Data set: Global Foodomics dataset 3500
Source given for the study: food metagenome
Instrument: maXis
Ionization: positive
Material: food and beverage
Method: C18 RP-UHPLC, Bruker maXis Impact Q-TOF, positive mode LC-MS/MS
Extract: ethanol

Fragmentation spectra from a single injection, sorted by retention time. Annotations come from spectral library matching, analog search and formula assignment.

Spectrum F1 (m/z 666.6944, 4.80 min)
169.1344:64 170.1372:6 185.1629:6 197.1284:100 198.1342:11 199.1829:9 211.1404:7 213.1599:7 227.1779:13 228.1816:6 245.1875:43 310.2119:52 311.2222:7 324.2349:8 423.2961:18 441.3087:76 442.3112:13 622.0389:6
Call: No annotation.

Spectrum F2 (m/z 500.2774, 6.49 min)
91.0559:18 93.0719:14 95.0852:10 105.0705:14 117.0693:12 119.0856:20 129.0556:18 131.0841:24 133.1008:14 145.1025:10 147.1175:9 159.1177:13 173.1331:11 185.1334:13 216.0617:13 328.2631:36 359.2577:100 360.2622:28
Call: Assigned ions: 185.1334 C14H17+, 159.1177 C12H15+, 133.1008 C10H13+, 129.0556 C6H9O3+, 119.0856 C9H11+, 105.0705 C8H9+. [M+H]+ of LPE 20:5, C25H42NO7P (rule-based lipid annotation).

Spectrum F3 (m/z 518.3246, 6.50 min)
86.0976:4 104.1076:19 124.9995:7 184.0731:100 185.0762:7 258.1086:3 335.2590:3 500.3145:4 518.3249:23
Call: Peaks explained: 500.3145 C26H47NO6P+, 184.0731 C5H15NO4P+, 124.9995 C2H6O4P+, 104.1076 C5H14NO+. lysophosphatidylcholine; LPC 18:3; C26H48NO7P; [M+H]+.

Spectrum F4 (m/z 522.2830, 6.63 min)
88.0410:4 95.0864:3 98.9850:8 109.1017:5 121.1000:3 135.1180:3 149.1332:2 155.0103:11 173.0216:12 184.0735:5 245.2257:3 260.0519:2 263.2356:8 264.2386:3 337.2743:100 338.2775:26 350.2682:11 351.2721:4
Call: Fragments: 337.2743 C21H37O3+, 173.0216 C3H10O6P+. Composition C24H45NO9P+; not identified further. Class: Glycerophospholipids.

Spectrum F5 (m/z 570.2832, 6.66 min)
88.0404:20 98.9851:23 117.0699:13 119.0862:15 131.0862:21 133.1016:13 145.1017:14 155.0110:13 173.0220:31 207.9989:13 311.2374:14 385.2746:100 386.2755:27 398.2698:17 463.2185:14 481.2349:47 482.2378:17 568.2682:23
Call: Main product ions: 385.2746 C25H37O3+, 311.2374 C22H31O+, 173.0220 C3H10O6P+, 131.0862 C10H11+, 119.0862 C9H11+, 98.9851 H4O4P+. Level 3: C28H44NO9P | [M+H]+ | LPS 22:6 or isomer.

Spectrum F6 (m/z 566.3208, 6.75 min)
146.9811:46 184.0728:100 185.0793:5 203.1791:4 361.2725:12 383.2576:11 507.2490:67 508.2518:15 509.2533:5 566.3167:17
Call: Main product ions: 507.2490 C25H41NaO7P+, 361.2725 C21H38NaO3+, 185.0793 C7H14NaO4+. Composition C28H50NNaO7P+; not identified further. Class: Glycerophospholipids.

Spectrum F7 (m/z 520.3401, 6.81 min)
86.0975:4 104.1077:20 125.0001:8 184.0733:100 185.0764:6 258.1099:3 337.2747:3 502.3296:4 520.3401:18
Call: Peaks explained: 184.0733 C5H15NO4P+, 125.0001 C2H6O4P+, 104.1077 C5H14NO+. Fragments are those of a lysophosphatidylcholine. Mass fits LPC 18:2, C26H50NO7P, as [M+H]+.

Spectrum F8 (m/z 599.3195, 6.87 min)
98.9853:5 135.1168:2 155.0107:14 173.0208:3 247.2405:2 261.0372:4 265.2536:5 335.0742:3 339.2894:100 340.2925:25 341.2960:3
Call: Fragments: 339.2894 C21H39O3+, 155.0107 C3H8O5P+. Ion C27H52O12P+, likely [M+H]+ of C27H51O12P; structure open. Class: Glycerophospholipids.

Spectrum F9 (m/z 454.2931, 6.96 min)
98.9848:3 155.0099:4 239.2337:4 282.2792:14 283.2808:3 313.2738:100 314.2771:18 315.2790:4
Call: Fragment formulas: 313.2738 C19H37O3+, 282.2792 C18H36NO+. Fragments are those of a lysophosphatidylethanolamine. Mass fits LPE 16:0, C21H44NO7P, as [M+H]+.

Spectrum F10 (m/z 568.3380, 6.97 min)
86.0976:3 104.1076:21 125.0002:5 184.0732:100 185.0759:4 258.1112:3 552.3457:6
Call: Peaks explained: 184.0732 C5H15NO4P+, 104.1076 C5H14NO+. lysophosphatidylcholine; LPC 22:6; C30H50NO7P; [M+H]+.

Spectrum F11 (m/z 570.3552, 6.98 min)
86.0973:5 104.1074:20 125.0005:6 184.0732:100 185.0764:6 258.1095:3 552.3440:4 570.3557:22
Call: Peaks explained: 184.0732 C5H15NO4P+, 125.0005 C2H6O4P+, 104.1074 C5H14NO+, 86.0973 C5H12N+. Lipid: LPC 22:5 (C30H52NO7P, [M+H]+).

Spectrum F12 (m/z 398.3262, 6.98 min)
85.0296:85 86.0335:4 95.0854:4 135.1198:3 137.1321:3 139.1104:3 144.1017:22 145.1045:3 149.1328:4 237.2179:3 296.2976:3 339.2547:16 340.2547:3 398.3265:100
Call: Assigned ions: 144.1017 C7H14NO2+, 85.0296 C4H5O2+. CAR 16:1, C23H43NO4, [M+H]+; acylcarnitine by its class-specific fragments.

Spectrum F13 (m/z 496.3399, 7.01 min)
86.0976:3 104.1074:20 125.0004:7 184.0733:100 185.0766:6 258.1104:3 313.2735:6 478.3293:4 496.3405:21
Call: Fragments: 184.0733 C5H15NO4P+, 125.0004 C2H6O4P+, 104.1074 C5H14NO+. Fragments are those of a lysophosphatidylcholine. Mass fits LPC 16:0, C24H50NO7P, as [M+H]+. Branching and the place of the chain on the backbone are not determined.

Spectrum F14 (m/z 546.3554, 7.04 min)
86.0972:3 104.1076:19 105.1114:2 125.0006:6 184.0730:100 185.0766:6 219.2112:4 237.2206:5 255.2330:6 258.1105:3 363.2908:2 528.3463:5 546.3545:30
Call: Fragments: 528.3463 C28H51NO6P+, 255.2330 C16H31O2+, 125.0006 C2H6O4P+, 104.1076 C5H14NO+. Lipid: LPC 20:3 (C28H52NO7P, [M+H]+).

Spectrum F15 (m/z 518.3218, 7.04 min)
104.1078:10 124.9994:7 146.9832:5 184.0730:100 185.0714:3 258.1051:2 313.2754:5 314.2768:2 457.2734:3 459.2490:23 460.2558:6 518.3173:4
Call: Main product ions: 459.2490 C21H41NaO7P+, 313.2754 C19H37O3+, 146.9832 C2H5NaO4P+, 104.1078 C5H14NO+. Composition C24H50NNaO7P+; not identified further. Class: Glycerophospholipids.

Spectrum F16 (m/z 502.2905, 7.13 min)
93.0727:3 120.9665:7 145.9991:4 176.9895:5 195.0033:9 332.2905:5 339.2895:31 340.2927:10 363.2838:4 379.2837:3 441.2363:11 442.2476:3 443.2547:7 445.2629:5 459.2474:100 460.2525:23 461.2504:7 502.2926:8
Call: Main product ions: 379.2837 C21H40NaO4+, 195.0033 C3H9NaO6P+, 145.9991 C2H6NNaO3P+. [M+Na]+ of LPE 18:1, C23H46NO7P; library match, given at the level the spectrum supports. Belongs to lysophosphatidylethanolamine.

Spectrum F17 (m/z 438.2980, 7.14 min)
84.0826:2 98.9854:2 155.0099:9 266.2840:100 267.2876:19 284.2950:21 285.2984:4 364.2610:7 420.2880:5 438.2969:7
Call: Neutral losses: H2O (water) to 420.2880, C3H6O2 (methyl acetate or propionic acid) to 364.2610. Lipid LPE O-16:1 (C21H44NO6P, [M+H]+), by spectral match. (ether lysophosphatidylethanolamine)

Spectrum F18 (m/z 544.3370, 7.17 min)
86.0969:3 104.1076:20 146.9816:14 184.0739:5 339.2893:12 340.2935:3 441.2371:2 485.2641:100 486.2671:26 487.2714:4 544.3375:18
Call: Assigned ions: 485.2641 C23H43NaO7P+, 146.9816 C2H5NaO4P+, 104.1076 C5H14NO+. Ion C26H52NNaO7P+, likely [M+Na]+ of C26H52NO7P; structure open. Class: Glycerophospholipids.

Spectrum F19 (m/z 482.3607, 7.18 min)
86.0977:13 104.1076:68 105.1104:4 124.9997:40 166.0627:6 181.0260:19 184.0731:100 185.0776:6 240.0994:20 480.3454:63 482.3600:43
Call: C24H52NO6P, [M+H]+: LPC O-16:0 or an isomer (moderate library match). Class: ether lysophosphatidylcholine.

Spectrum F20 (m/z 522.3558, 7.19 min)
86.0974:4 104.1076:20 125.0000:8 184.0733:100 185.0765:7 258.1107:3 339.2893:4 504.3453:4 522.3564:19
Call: Assigned ions: 184.0733 C5H15NO4P+, 104.1076 C5H14NO+. LPC 18:1, C26H52NO7P, [M+H]+; lysophosphatidylcholine by its class-specific fragments.
